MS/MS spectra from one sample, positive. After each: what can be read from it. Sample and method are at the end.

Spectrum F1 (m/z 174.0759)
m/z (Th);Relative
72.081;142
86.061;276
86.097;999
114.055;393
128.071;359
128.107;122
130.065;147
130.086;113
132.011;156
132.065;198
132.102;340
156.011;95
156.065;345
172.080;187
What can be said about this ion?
Ion formula C7H12NO4+; adduct and structure open. Estimated probability 0.99. Elutes at 275 s. Collision energy 30.
Peaks:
- 72.081 = C4H10N+
- 86.061 = C4H8NO+ (C3H4O3 lost)
- 86.097 = C5H12N+ (C2O4 lost)
- 114.055 = C5H8NO2+ (C2H4O2 lost)
- 128.071 = C6H10NO2+ (CH2O2 lost)
- 130.086 = C6H12NO2+ (CO2 lost)
- 132.065 = C5H10NO3+ (C2H2O lost)
- 156.065 = C7H10NO3+ (H2O lost)

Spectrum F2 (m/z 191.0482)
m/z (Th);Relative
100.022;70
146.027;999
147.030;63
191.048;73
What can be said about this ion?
Ion C6H11N2O3S+, likely [M+H]+ of C6H10N2O3S; structure open. Class: Carboxylic acids and derivatives. Estimated probability 0.86. Elutes at 269 s. Collision energy 30.
Peaks:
- 100.022 = C4H6NS+ (C2H5NO3 lost)
- 146.027 = C5H8NO2S+ (CH3NO lost)
- 191.048 = C6H11N2O3S+ (precursor)

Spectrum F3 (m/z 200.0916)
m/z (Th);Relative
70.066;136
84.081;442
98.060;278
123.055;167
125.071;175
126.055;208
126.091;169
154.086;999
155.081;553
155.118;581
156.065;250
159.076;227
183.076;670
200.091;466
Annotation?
Ion formula C9H14NO4+; adduct and structure open. Estimated probability 0.91. Elutes at 269 s. Collision energy 30.
Peaks:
- 70.066 = C4H8N+
- 84.081 = C5H10N+
- 98.060 = C5H8NO+
- 126.055 = C6H8NO2+ (C3H6O2 lost)
- 126.091 = C7H12NO+ (C2H2O3 lost)
- 154.086 = C8H12NO2+ (CH2O2 lost)
- 156.065 = C7H10NO3+ (C2H4O lost)
- 200.091 = C9H14NO4+ (precursor)
Structure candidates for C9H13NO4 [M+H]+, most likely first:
- Anticapsin, NC(CC1CCC(=O)C2OC12)C(=O)O 0.14
- not listed 0.86

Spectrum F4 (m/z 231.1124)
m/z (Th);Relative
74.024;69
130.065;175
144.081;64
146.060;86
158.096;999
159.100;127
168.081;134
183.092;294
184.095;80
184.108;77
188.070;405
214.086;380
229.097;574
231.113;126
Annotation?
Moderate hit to Tetrahydroharman-3-carboxylic acid, CC1NC(C(=O)O)Cc2c1[nH]c1ccccc21; C13H14N2O2 as [M+H]+. The formula is firmer than the structure. Belongs to Harmala alkaloids. Elutes at 278 s. Collision energy 30.
Peaks:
- 74.024 = C2H4NO2+
- 130.065 = C9H8N+
- 144.081 = C10H10N+ (C3H5NO2 lost)
- 146.060 = C9H8NO+ (C4H7NO lost)
- 158.096 = C11H12N+ (C2H3NO2 lost)
- 168.081 = C12H10N+ (CH5NO2 lost)
- 188.070 = C11H10NO2+ (C2H5N lost)
- 214.086 = C13H12NO2+ (NH3 lost)
- 231.113 = C13H15N2O2+ (precursor)

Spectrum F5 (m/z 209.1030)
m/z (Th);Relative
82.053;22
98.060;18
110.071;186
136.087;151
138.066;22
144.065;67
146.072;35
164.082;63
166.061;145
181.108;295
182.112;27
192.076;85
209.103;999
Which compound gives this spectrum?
Ion formula C9H13N4O2+; adduct and structure open. Class: Carboxylic acids and derivatives. Estimated probability 1.00. Elutes at 269 s. Collision energy 30.
Peaks:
- 98.060 = C5H8NO+
- 110.071 = C5H8N3+ (C4H5NO2 lost)
- 136.087 = C7H10N3+ (C2H3NO2 lost)
- 138.066 = C6H8N3O+ (C3H5NO lost)
- 146.072 = C8H8N3+ (CH5NO2 lost)
- 164.082 = C8H10N3O+ (CH3NO lost)
- 166.061 = C7H8N3O2+ (C2H5N lost)
- 181.108 = C8H13N4O+ (CO lost)
- 192.076 = C9H10N3O2+ (NH3 lost)
- 209.103 = C9H13N4O2+ (precursor)

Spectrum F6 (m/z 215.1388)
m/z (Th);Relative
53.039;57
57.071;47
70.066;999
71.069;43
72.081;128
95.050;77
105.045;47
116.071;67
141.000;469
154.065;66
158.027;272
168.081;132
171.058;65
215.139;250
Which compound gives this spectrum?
Ion C10H19N2O3+, likely [M+H]+ of C10H18N2O3; structure open. Class: Carboxylic acids and derivatives. Estimated probability 0.99. Elutes at 267 s. Collision energy 30.
Peaks:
- 53.039 = C4H5+
- 57.071 = C4H9+
- 70.066 = C4H8N+
- 72.081 = C4H10N+
- 95.050 = C6H7O+
- 105.045 = C6H5N2+
- 116.071 = C5H10NO2+ (C5H9NO lost)
- 215.139 = C10H19N2O3+ (precursor)

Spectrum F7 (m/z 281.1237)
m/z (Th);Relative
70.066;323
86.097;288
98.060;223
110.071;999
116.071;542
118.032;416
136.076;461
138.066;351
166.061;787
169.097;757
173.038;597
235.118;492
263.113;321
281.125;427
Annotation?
Best ion formula, uncertain: C12H17N4O4+. Estimated probability 0.83. Elutes at 268 s. Collision energy 30.
Peaks:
- 70.066 = C4H8N+
- 86.097 = C5H12N+
- 98.060 = C5H8NO+
- 110.071 = C5H8N3+
- 116.071 = C5H10NO2+
- 136.076 = C8H10NO+
- 138.066 = C6H8N3O+
- 166.061 = C7H8N3O2+
- 169.097 = C8H13N2O2+
- 235.118 = C11H15N4O2+ (CH2O2 lost)
- 263.113 = C12H15N4O3+ (H2O lost)
- 281.125 = C12H17N4O4+ (precursor)

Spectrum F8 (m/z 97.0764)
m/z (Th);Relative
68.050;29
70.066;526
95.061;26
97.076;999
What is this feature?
Ion formula C5H9N2+; adduct and structure open. Estimated probability 1.00. Elutes at 288 s. Collision energy 30.
Peaks:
- 68.050 = C4H6N+ (CH3N lost)
- 70.066 = C4H8N+ (HCN lost)
- 97.076 = C5H9N2+ (precursor)
Structure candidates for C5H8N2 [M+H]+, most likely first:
- 5-ethyl-1H-imidazole, CCc1cnc[nH]1 0.07
- 4,5-dimethyl-1H-imidazole, Cc1nc[nH]c1C 0.04
- not listed 0.89

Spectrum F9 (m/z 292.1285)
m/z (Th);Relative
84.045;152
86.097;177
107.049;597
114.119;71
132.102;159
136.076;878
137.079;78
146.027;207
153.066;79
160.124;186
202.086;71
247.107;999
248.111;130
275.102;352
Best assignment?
Ion C14H18N3O4+, likely [M+H]+ of C14H17N3O4; structure open. Class: Carboxylic acids and derivatives. Estimated probability 0.79. Elutes at 268 s. Collision energy 30.
Peaks:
- 84.045 = C4H6NO+
- 86.097 = C5H12N+
- 107.049 = C7H7O+
- 132.102 = C6H14NO2+
- 136.076 = C8H10NO+
- 153.066 = C7H9N2O2+
- 160.124 = C12H16+•
- 202.086 = C12H12NO2+ (C2H6N2O2 lost)
- 247.107 = C13H15N2O3+ (CH3NO lost)
- 275.102 = C14H15N2O4+ (NH3 lost)

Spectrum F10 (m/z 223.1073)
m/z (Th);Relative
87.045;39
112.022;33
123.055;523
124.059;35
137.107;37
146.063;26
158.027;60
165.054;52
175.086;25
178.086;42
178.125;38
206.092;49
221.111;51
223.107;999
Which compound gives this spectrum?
Ion formula C11H15N2O3+; adduct and structure open. This ion alone may not settle the call. Estimated probability 0.98. Elutes at 287 s. Collision energy 30.
Peaks:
- 87.045 = C4H7O2+
- 123.055 = C6H7N2O+
- 137.107 = C8H13N2+ (C3H2O3 lost)
- 165.054 = C9H9O3+ (C2H6N2 lost)
- 175.086 = C10H11N2O+ (CH4O2 lost)
- 178.086 = C10H12NO2+ (CH3NO lost)
- 223.107 = C11H15N2O3+ (precursor)

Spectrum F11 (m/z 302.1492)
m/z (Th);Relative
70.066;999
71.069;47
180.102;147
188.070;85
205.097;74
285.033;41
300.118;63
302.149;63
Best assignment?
Ion C16H20N3O3+, likely [M+H]+ of C16H19N3O3; structure open. Class: Carboxylic acids and derivatives. Estimated probability 0.99. Elutes at 278 s. Collision energy 30.
Peaks:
- 70.066 = C4H8N+
- 180.102 = C10H14NO2+
- 188.070 = C11H10NO2+
- 205.097 = C11H13N2O2+ (C5H7NO lost)
- 302.149 = C16H20N3O3+ (precursor)
Structure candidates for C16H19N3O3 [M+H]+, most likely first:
- prolyltryptophan, O=C(O)C(Cc1c[nH]c2ccccc12)NC(=O)C1CCCN1 0.50
- not listed 0.50

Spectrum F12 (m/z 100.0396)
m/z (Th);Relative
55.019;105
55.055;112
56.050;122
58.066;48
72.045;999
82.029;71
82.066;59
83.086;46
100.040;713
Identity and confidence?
Ion C4H6NO2+, likely [M+H]+ of C4H5NO2; structure open. Estimated probability 0.97. Elutes at 277 s. Collision energy 30.
Peaks:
- 55.019 = C3H3O+ (CH3NO lost)
- 56.050 = C3H6N+ (CO2 lost)
- 72.045 = C3H6NO+ (CO lost)
- 82.029 = C4H4NO+ (H2O lost)
- 100.040 = C4H6NO2+ (precursor)
Structure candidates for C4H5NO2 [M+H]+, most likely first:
- Succinimide, O=C1CCC(=O)N1 0.49
- 5-iminooxolan-2-one, N=C1CCC(=O)O1 0.12
- not listed 0.39

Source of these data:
Organism or sample type: Mus musculus gut microbiota
MS platform: Thermo Q Exactive Orbitrap
Sample: treatment: 13C-cellulose; material: culture medium of fecal microbiota; dose: 4 g/L; method: HILIC positive mode; time: 24 h; chromatography: HILIC; SeQuant ZIC-HILIC (150 x 2.1mm, 5um)
Study: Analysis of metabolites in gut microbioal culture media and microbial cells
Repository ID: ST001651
